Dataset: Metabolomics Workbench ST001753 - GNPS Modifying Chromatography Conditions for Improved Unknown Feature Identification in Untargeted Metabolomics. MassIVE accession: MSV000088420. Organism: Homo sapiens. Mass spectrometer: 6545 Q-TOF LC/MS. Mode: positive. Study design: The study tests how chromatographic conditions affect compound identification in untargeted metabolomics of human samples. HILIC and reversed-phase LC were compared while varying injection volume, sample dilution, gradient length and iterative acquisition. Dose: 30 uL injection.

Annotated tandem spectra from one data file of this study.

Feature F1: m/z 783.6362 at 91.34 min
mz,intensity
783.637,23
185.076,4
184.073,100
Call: sphingomyelin; SM 40:3;O2; C45H87N2O6P; [M+H]+.
Peak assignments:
  m/z 783.637 C45H88N2O6P+ precursor
  m/z 184.073 C5H15NO4P+

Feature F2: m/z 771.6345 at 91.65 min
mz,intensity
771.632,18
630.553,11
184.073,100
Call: [M+H]+ of SM 39:2;O2, C44H87N2O6P.
Peak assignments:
  m/z 771.632 C44H88N2O6P+ precursor
  m/z 184.073 C5H15NO4P+

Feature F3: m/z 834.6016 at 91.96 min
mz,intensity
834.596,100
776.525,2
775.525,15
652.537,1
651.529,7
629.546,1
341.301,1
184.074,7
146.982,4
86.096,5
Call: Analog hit: PC 36:2 | [M+Na]+ | delta +26.0157 | +C2H2. That gives C46H86NO8P ([M+Na]+). Suggests C2H2 more (two carbons and a double bond). The link is tentative.
Peak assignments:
  m/z 834.596 C46H86NNaO8P+ precursor
  m/z 775.525 C43H77NaO8P+ (loss of C3H9N)
  m/z 146.982 C2H5NaO4P+
  m/z 86.096 C5H12N+

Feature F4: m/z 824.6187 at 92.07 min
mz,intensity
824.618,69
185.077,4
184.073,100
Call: Ion formula C47H87NO8P+; adduct and structure open. Likely class: Glycerophospholipids.
Peak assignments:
  m/z 824.618 C47H87NO8P+ precursor
  m/z 184.073 C5H15NO4P+

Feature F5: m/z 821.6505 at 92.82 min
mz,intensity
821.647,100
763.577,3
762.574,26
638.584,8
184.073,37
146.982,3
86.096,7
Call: Ion formula C46H91N2NaO6P+; adduct and structure open. Likely class: Sphingolipids.
Peak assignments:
  m/z 821.647 C46H91N2NaO6P+ precursor
  m/z 762.574 C43H82NNaO6P+ (loss of C3H9N)
  m/z 146.982 C2H5NaO4P+
  m/z 86.096 C5H12N+

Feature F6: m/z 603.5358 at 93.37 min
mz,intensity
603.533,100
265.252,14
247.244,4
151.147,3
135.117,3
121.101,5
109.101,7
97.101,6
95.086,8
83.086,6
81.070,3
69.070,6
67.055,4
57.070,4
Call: Ion formula C39H71O4+; adduct and structure open. Likely class: Glycerolipids.
Peak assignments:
  m/z 603.533 C39H71O4+ precursor
  m/z 265.252 C18H33O+
  m/z 151.147 C11H19+
  m/z 135.117 C10H15+
  m/z 121.101 C9H13+
  m/z 109.101 C8H13+
  m/z 97.101 C7H13+
  m/z 95.086 C7H11+
  m/z 83.086 C6H11+
  m/z 81.070 C6H9+
  m/z 69.070 C5H9+
  m/z 67.055 C5H7+
  m/z 57.070 C4H9+

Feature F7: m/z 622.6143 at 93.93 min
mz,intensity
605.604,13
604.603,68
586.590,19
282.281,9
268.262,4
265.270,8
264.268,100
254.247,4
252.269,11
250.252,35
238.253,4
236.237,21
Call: Level 3: Cer 40:1;O2 | C40H79NO3 | [M+H]+.
Peak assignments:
  m/z 604.603 C40H78NO2+ (loss of H2O)
  m/z 586.590 C40H76NO+ (loss of 2 H2O)
  m/z 264.268 C18H34N+
  m/z 254.247 C16H32NO+
  m/z 252.269 C17H34N+
  m/z 250.252 C17H32N+
  m/z 238.253 C16H32N+
  m/z 236.237 C16H30N+

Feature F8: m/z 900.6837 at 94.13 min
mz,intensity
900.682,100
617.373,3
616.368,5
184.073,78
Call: Ion formula C54H95NO7P+; adduct and structure open.
Peak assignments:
  m/z 900.682 C54H95NO7P+ precursor
  m/z 184.073 C5H15NO4P+

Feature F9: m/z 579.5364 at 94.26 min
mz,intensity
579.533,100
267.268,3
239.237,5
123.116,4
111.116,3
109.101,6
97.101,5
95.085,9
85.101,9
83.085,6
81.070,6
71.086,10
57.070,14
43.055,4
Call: Ion formula C37H71O4+; adduct and structure open. Likely class: Glycerolipids.
Peak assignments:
  m/z 579.533 C37H71O4+ precursor
  m/z 267.268 C18H35O+
  m/z 239.237 C16H31O+
  m/z 123.116 C9H15+
  m/z 111.116 C8H15+
  m/z 109.101 C8H13+
  m/z 97.101 C7H13+
  m/z 95.085 C7H11+
  m/z 85.101 C6H13+
  m/z 83.085 C6H11+
  m/z 81.070 C6H9+
  m/z 71.086 C5H11+
  m/z 57.070 C4H9+
  m/z 43.055 C3H7+

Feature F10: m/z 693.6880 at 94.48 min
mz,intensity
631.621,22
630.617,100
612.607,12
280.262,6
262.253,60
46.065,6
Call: Likely formula C44H85NO3 ([M+NH4]+, ion C44H89N2O3+).
Peak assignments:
  m/z 630.617 C42H80NO2+ (loss of C2H9NO)
  m/z 612.607 C42H78NO+ (loss of C2H11NO2)
  m/z 262.253 C18H32N+
  m/z 46.065 C2H8N+

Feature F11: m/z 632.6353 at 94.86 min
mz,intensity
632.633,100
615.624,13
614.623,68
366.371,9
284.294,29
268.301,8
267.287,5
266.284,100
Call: Level 3: related to Cer 42:1;O2, with -H2O (-18.0106 Da). Ion formula C42H82NO2+. Treat the relationship as a lead only.
Peak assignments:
  m/z 632.633 C42H82NO2+ precursor
  m/z 614.623 C42H80NO+ (loss of H2O)
  m/z 366.371 C24H48NO+
  m/z 284.294 C18H38NO+
  m/z 266.284 C18H36N+

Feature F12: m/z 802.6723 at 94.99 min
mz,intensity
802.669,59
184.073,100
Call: ether phosphatidylcholine; PC O-38:1; C46H92NO7P; [M+H]+.
Peak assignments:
  m/z 802.669 C46H93NO7P+ precursor
  m/z 184.073 C5H15NO4P+

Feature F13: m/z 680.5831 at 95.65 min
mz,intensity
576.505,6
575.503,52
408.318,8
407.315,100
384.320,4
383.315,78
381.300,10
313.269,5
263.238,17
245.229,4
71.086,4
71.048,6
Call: Likely formula C41H74O6 ([M+NH4]+, ion C41H78NO6+). Likely class: Glycerolipids.
Peak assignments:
  m/z 575.503 C37H67O4+
  m/z 407.315 C25H43O4+
  m/z 383.315 C23H43O4+
  m/z 381.300 C23H41O4+
  m/z 263.238 C18H31O+
  m/z 71.086 C5H11+
  m/z 71.048 C4H7O+

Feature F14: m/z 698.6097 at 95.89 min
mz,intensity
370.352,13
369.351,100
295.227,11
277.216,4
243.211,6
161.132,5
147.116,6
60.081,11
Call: Likely formula C45H76O4 ([M+NH4]+, ion C45H80NO4+). Likely class: Steroids and steroid derivatives.
Peak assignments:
  m/z 369.351 C27H45+
  m/z 295.227 C18H31O3+
  m/z 277.216 C18H29O2+
  m/z 243.211 C18H27+
  m/z 161.132 C12H17+
  m/z 147.116 C11H15+

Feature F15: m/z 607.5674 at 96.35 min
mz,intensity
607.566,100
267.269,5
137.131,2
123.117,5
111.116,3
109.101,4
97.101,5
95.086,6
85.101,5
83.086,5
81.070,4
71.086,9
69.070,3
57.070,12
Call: Ion formula C39H75O4+; adduct and structure open. Likely class: Glycerolipids.
Peak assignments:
  m/z 607.566 C39H75O4+ precursor
  m/z 267.269 C18H35O+
  m/z 123.117 C9H15+
  m/z 111.116 C8H15+
  m/z 109.101 C8H13+
  m/z 97.101 C7H13+
  m/z 95.086 C7H11+
  m/z 85.101 C6H13+
  m/z 83.086 C6H11+
  m/z 81.070 C6H9+
  m/z 71.086 C5H11+
  m/z 69.070 C5H9+
  m/z 57.070 C4H9+

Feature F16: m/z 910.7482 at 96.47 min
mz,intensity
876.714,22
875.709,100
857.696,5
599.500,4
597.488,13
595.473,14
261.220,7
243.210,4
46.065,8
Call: Ion formula C57H100NO7+; adduct and structure open. Likely class: Glycerolipids.
Peak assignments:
  m/z 875.709 C57H95O6+ (loss of H2O + NH3)
  m/z 599.500 C39H67O4+
  m/z 597.488 C39H65O4+
  m/z 595.473 C39H63O4+
  m/z 261.220 C18H29O+
  m/z 243.210 C18H27+

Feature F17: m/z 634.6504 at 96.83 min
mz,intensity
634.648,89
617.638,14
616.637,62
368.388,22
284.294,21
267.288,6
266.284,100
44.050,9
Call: Ion formula C42H84NO2+; adduct and structure open.
Peak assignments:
  m/z 634.648 C42H84NO2+ precursor
  m/z 616.637 C42H82NO+ (loss of H2O)
  m/z 368.388 C24H50NO+
  m/z 284.294 C18H38NO+
  m/z 266.284 C18H36N+
  m/z 44.050 C2H6N+

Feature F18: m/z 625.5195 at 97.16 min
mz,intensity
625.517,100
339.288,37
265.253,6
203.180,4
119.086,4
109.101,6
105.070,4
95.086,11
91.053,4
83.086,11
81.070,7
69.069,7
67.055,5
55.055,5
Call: Likely formula C41H70O5 ([M+H-H2O]+, ion C41H69O4+). Likely class: Glycerolipids.
Peak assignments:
  m/z 625.517 C41H69O4+ precursor
  m/z 339.288 C21H39O3+
  m/z 265.253 C18H33O+
  m/z 203.180 C15H23+
  m/z 119.086 C9H11+
  m/z 109.101 C8H13+
  m/z 105.070 C8H9+
  m/z 95.086 C7H11+
  m/z 91.053 C7H7+
  m/z 83.086 C6H11+
  m/z 81.070 C6H9+
  m/z 69.069 C5H9+
  m/z 67.055 C5H7+
  m/z 55.055 C4H7+

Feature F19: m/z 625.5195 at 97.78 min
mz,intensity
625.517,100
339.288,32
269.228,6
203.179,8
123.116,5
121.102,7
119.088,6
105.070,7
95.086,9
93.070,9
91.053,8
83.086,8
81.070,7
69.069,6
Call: Likely formula C41H70O5 ([M+H-H2O]+, ion C41H69O4+). Likely class: Glycerolipids.
Peak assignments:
  m/z 625.517 C41H69O4+ precursor
  m/z 339.288 C21H39O3+
  m/z 203.179 C15H23+
  m/z 123.116 C9H15+
  m/z 121.102 C9H13+
  m/z 105.070 C8H9+
  m/z 95.086 C7H11+
  m/z 93.070 C7H9+
  m/z 83.086 C6H11+
  m/z 81.070 C6H9+

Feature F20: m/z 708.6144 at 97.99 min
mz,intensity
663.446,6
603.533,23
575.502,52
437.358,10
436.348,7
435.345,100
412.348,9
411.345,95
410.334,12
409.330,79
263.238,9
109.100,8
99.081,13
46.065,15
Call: Ion formula C43H82NO6+; adduct and structure open. Likely class: Glycerolipids.
Peak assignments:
  m/z 603.533 C39H71O4+
  m/z 575.502 C37H67O4+
  m/z 435.345 C27H47O4+
  m/z 411.345 C25H47O4+
  m/z 409.330 C25H45O4+
  m/z 263.238 C18H31O+
  m/z 109.100 C8H13+
  m/z 99.081 C6H11O+

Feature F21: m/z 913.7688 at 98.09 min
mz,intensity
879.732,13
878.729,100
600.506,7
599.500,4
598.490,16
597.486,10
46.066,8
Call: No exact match. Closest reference: TG 54:6;O ([M+NH4]+ 912.7651), shifted by +0.9952 (+N -CH). Formula C56H97NO7, [M+NH4]+. Treat the relationship as a lead only.
Peak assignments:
  m/z 599.500 C34H67N2O6+

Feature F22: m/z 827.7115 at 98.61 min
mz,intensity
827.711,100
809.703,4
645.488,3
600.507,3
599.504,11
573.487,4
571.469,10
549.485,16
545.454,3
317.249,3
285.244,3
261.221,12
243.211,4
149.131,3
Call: Not annotated.

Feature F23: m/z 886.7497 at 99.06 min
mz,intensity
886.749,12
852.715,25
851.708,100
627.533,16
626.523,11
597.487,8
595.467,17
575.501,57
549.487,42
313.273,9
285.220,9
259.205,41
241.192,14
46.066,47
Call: Ion formula C55H100NO7+; adduct and structure open. Likely class: Glycerolipids.
Peak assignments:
  m/z 886.749 C55H100NO7+ precursor
  m/z 851.708 C55H95O6+ (loss of H2O + NH3)
  m/z 627.533 C41H71O4+
  m/z 597.487 C39H65O4+
  m/z 575.501 C37H67O4+
  m/z 549.487 C35H65O4+
  m/z 313.273 C19H37O3+
  m/z 285.220 C20H29O+
  m/z 259.205 C18H27O+

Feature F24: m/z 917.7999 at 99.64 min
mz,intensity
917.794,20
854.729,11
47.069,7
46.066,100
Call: No confident match or formula.

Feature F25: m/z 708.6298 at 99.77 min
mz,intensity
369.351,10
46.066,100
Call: Not annotated.

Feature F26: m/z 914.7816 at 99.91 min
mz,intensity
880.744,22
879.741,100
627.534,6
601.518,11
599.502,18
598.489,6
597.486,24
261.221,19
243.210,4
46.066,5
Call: Ion formula C57H104NO7+; adduct and structure open. Likely class: Glycerolipids.
Peak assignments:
  m/z 879.741 C57H99O6+ (loss of H2O + NH3)
  m/z 627.534 C41H71O4+
  m/z 601.518 C39H69O4+
  m/z 599.502 C39H67O4+
  m/z 597.486 C39H65O4+
  m/z 261.221 C18H29O+
  m/z 243.210 C18H27+

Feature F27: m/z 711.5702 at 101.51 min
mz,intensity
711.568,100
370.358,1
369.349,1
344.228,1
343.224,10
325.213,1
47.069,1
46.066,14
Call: Not annotated.

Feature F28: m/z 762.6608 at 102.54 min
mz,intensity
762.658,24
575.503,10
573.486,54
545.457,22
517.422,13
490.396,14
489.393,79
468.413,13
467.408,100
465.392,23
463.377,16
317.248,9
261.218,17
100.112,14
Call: Ion formula C47H88NO6+; adduct and structure open. Likely class: Glycerolipids.
Peak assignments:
  m/z 762.658 C47H88NO6+ precursor
  m/z 575.503 C37H67O4+
  m/z 573.486 C37H65O4+
  m/z 545.457 C35H61O4+
  m/z 489.393 C31H53O4+
  m/z 467.408 C29H55O4+
  m/z 465.392 C29H53O4+
  m/z 463.377 C29H51O4+
  m/z 317.248 C21H33O2+

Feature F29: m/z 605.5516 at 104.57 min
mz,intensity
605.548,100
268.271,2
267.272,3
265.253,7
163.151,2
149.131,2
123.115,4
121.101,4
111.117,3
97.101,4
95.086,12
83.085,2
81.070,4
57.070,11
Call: Likely formula C39H74O5 ([M+H-H2O]+, ion C39H73O4+). Likely class: Glycerolipids.
Peak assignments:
  m/z 605.548 C39H73O4+ precursor
  m/z 265.253 C18H33O+
  m/z 121.101 C9H13+
  m/z 111.117 C8H15+
  m/z 97.101 C7H13+
  m/z 95.086 C7H11+
  m/z 83.085 C6H11+
  m/z 81.070 C6H9+
  m/z 57.070 C4H9+

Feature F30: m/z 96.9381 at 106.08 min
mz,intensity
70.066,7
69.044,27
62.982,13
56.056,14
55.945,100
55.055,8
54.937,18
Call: Unknown.

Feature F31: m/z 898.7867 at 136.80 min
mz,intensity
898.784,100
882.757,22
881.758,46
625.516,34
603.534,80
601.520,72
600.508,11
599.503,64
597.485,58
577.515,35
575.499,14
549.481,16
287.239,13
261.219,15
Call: Ion formula C57H104NO6+; adduct and structure open. Likely class: Glycerolipids.
Peak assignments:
  m/z 898.784 C57H104NO6+ precursor
  m/z 882.757 C56H100NO6+ (loss of CH4)
  m/z 881.758 C57H101O6+ (loss of NH3)
  m/z 625.516 C41H69O4+
  m/z 603.534 C39H71O4+
  m/z 601.520 C39H69O4+
  m/z 599.503 C39H67O4+
  m/z 597.485 C39H65O4+

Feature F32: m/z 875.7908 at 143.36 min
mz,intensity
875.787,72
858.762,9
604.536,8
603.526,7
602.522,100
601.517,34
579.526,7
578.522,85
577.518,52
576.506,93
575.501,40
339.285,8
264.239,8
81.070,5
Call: Unknown.

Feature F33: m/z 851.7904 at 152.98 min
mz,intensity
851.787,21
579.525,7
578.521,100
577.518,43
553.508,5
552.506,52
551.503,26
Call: Not annotated.
